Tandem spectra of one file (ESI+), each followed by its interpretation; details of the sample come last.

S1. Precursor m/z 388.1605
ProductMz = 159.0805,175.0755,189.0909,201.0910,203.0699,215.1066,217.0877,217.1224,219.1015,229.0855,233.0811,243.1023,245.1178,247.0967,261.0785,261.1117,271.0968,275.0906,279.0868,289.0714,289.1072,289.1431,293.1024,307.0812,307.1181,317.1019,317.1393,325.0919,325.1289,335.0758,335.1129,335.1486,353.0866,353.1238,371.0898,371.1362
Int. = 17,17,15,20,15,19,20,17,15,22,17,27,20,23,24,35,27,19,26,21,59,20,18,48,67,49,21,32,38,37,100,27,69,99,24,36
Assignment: C17H26NO9+; most likely C17H22O9 as [M+NH4]+. No structure assigned. Estimated probability 0.99. Observed at 3.1 min.
Peak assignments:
  353.1238 C17H21O8+ (H2O + NH3 lost)
  335.1129 C17H19O7+ (2 H2O + NH3 lost)
  325.1289 C16H21O7+ (CH5NO2 lost)
  325.0919 C15H17O8+ (C2H9NO lost)
  317.1019 C17H17O6+ (H9NO3 lost)
  307.1181 C16H19O6+ (CH7NO3 lost)
  307.0812 C15H15O7+ (C2H11NO2 lost)
  293.1024 C15H17O6+ (C2H9NO3 lost)
  289.1072 C16H17O5+ (CH9NO4 lost)
  289.0714 C15H13O6+ (C2H13NO3 lost)
  279.0868 C14H15O6+
  275.0906 C15H15O5+
  271.0968 C16H15O4+
  261.1117 C15H17O4+
  247.0967 C14H15O4+
  245.1178 C15H17O3+
  243.1023 C15H15O3+
  229.0855 C14H13O3+
  219.1015 C13H15O3+
  217.1224 C14H17O2+
  215.1066 C14H15O2+
  203.0699 C12H11O3+
  201.0910 C13H13O2+
  189.0909 C12H13O2+
  175.0755 C11H11O2+
  159.0805 C11H11O+

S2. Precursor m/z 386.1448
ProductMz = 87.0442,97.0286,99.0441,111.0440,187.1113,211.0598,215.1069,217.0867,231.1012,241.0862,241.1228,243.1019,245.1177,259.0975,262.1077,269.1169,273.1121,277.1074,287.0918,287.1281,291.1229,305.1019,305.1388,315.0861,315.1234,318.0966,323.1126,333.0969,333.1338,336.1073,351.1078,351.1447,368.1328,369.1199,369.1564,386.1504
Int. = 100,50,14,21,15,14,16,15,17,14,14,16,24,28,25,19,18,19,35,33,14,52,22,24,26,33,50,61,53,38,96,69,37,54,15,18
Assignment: Composition C17H24NO9+; not identified further. Estimated probability 1.00. Observed at 3.2 min.
Peak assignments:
  351.1078 C17H19O8+ (H2O + NH3 lost)
  336.1073 C16H18NO7+ (CH6O2 lost)
  333.0969 C17H17O7+ (2 H2O + NH3 lost)
  323.1126 C16H19O7+ (CH5NO2 lost)
  318.0966 C16H16NO6+ (CH8O3 lost)
  315.0861 C17H15O6+ (H9NO3 lost)
  305.1019 C16H17O6+ (CH7NO3 lost)
  291.1229 C16H19O5+ (CH5NO4 lost)
  287.0918 C16H15O5+ (CH9NO4 lost)
  277.1074 C15H17O5+
  273.1121 C16H17O4+
  262.1077 C14H16NO4+
  259.0975 C15H15O4+
  245.1177 C15H17O3+
  243.1019 C15H15O3+
  241.1228 C16H17O2+
  241.0862 C15H13O3+
  231.1012 C14H15O3+
  217.0867 C13H13O3+
  215.1069 C14H15O2+
  211.0598 C10H11O5+
  187.1113 C13H15O+
  111.0440 C6H7O2+
  99.0441 C5H7O2+
  97.0286 C5H5O2+
  87.0442 C4H7O2+

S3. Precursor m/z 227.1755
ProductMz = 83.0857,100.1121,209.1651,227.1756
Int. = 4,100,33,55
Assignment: Composition C12H23N2O2+; not identified further. Estimated probability 1.00. Observed at 3.1 min.
Peak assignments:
  227.1756 precursor
  209.1651 C12H21N2O+ (H2O lost)
  100.1121 C6H14N+

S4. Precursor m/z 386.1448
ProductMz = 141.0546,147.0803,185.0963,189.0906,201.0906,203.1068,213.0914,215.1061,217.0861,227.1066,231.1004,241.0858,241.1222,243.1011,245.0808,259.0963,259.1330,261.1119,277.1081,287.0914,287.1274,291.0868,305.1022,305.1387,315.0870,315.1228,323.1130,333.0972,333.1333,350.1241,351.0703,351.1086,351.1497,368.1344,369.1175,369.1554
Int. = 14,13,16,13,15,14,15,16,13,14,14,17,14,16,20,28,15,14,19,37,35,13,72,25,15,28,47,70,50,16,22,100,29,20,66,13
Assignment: Composition C17H24NO9+; not identified further. Estimated probability 1.00. Observed at 3.1 min.
Peak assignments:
  369.1175 C17H21O9+ (NH3 lost)
  368.1344 C17H22NO8+ (H2O lost)
  351.1086 C17H19O8+ (H2O + NH3 lost)
  350.1241 C17H20NO7+ (2 H2O lost)
  333.0972 C17H17O7+ (2 H2O + NH3 lost)
  323.1130 C16H19O7+ (CH5NO2 lost)
  315.0870 C17H15O6+ (H9NO3 lost)
  305.1022 C16H17O6+ (CH7NO3 lost)
  291.0868 C15H15O6+ (C2H9NO3 lost)
  287.0914 C16H15O5+ (CH9NO4 lost)
  277.1081 C15H17O5+
  261.1119 C15H17O4+
  259.1330 C16H19O3+
  259.0963 C15H15O4+
  245.0808 C14H13O4+
  243.1011 C15H15O3+
  241.1222 C16H17O2+
  241.0858 C15H13O3+
  227.1066 C15H15O2+
  217.0861 C13H13O3+
  215.1061 C14H15O2+
  213.0914 C14H13O2+
  203.1068 C13H15O2+
  201.0906 C13H13O2+
  189.0906 C12H13O2+
  185.0963 C13H13O+
  147.0803 C10H11O+
  141.0546 C7H9O3+

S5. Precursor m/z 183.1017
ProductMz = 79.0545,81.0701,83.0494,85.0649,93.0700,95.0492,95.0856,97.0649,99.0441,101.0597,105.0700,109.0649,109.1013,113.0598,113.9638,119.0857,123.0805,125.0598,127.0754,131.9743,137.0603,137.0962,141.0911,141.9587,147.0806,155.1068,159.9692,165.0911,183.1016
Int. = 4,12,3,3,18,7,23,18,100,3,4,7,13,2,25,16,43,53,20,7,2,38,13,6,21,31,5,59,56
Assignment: Composition C10H15O3+; not identified further. Estimated probability 1.00. Observed at 3.1 min.
Peak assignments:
  183.1016 precursor
  165.0911 C10H13O2+ (H2O lost)
  155.1068 C9H15O2+ (CO lost)
  147.0806 C10H11O+ (2 H2O lost)
  141.0911 C8H13O2+ (C2H2O lost)
  137.0962 C9H13O+ (CH2O2 lost)
  127.0754 C7H11O2+ (C3H4O lost)
  125.0598 C7H9O2+ (C3H6O lost)
  123.0805 C8H11O+ (C2H4O2 lost)
  119.0857 C9H11+ (CH2O2 + H2O lost)
  109.1013 C8H13+ (C2H2O3 lost)
  109.0649 C7H9O+ (C3H6O2 lost)
  105.0700 C8H9+ (C2H6O3 lost)
  99.0441 C5H7O2+ (C5H8O lost)
  97.0649 C6H9O+ (C4H6O2 lost)
  95.0856 C7H11+ (C3H4O3 lost)
  95.0492 C6H7O+ (C4H8O2 lost)
  93.0700 C7H9+ (C3H6O3 lost)
  81.0701 C6H9+

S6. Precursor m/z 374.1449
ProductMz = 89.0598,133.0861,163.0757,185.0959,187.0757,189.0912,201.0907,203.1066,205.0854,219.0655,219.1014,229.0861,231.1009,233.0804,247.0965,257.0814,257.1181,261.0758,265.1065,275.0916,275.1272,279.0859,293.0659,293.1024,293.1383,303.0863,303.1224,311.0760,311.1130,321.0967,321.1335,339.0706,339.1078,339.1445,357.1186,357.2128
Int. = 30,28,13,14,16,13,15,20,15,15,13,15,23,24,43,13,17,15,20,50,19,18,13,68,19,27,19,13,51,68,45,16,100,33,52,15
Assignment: Composition C16H24NO9+; not identified further. Estimated probability 1.00. Observed at 3.1 min.
Peak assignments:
  357.1186 C16H21O9+ (NH3 lost)
  339.1078 C16H19O8+ (H2O + NH3 lost)
  321.0967 C16H17O7+ (2 H2O + NH3 lost)
  311.1130 C15H19O7+ (CH5NO2 lost)
  311.0760 C14H15O8+ (C2H9NO lost)
  303.0863 C16H15O6+ (H9NO3 lost)
  293.1024 C15H17O6+ (CH7NO3 lost)
  293.0659 C14H13O7+ (C2H11NO2 lost)
  279.0859 C14H15O6+ (C2H9NO3 lost)
  275.0916 C15H15O5+ (CH9NO4 lost)
  265.1065 C14H17O5+
  261.0758 C14H13O5+
  257.0814 C15H13O4+
  247.0965 C14H15O4+
  233.0804 C13H13O4+
  231.1009 C14H15O3+
  229.0861 C14H13O3+
  219.1014 C13H15O3+
  205.0854 C12H13O3+
  203.1066 C13H15O2+
  201.0907 C13H13O2+
  189.0912 C12H13O2+
  187.0757 C12H11O2+
  185.0959 C13H13O+
  163.0757 C10H11O2+
  133.0861 C6H13O3+
  89.0598 C4H9O2+

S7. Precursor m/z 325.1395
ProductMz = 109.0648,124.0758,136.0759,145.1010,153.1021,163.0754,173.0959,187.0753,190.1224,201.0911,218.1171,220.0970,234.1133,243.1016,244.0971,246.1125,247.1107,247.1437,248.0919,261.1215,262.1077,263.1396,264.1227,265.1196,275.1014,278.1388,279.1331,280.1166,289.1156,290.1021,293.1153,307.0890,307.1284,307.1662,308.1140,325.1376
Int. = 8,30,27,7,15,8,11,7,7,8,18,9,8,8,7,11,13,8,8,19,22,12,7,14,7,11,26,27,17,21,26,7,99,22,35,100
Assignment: Unassigned. Observed at 3.1 min.

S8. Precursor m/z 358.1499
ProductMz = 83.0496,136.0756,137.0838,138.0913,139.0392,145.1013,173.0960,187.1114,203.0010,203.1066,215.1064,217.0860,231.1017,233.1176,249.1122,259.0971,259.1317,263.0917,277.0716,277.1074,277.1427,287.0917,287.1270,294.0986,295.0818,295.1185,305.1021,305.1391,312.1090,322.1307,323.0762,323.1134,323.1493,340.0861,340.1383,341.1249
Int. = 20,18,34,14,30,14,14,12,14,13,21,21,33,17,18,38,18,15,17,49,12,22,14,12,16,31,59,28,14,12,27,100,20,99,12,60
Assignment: Composition C16H24NO8+; not identified further. Estimated probability 1.00. Observed at 3.1 min.
Peak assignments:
  323.1134 C16H19O7+ (H2O + NH3 lost)
  312.1090 C14H18NO7+ (C2H6O lost)
  305.1021 C16H17O6+ (2 H2O + NH3 lost)
  295.1185 C15H19O6+ (CH5NO2 lost)
  295.0818 C14H15O7+ (C2H9NO lost)
  287.0917 C16H15O5+ (H9NO3 lost)
  277.1074 C15H17O5+ (CH7NO3 lost)
  277.0716 C14H13O6+ (C2H11NO2 lost)
  263.0917 C14H15O5+ (C2H9NO3 lost)
  259.0971 C15H15O4+ (CH9NO4 lost)
  249.1122 C14H17O4+
  233.1176 C14H17O3+
  231.1017 C14H15O3+
  217.0860 C13H13O3+
  215.1064 C14H15O2+
  203.1066 C13H15O2+
  187.1114 C13H15O+
  173.0960 C12H13O+
  145.1013 C11H13+
  139.0392 C7H7O3+
  83.0496 C5H7O+

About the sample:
Source given for the study: environmental samples
Instrument: Q Exactive
Material: reef water dissolved organic matter
Setting: coral reef
Title: Moorea2021 Diel PearlJam Recharge
MassIVE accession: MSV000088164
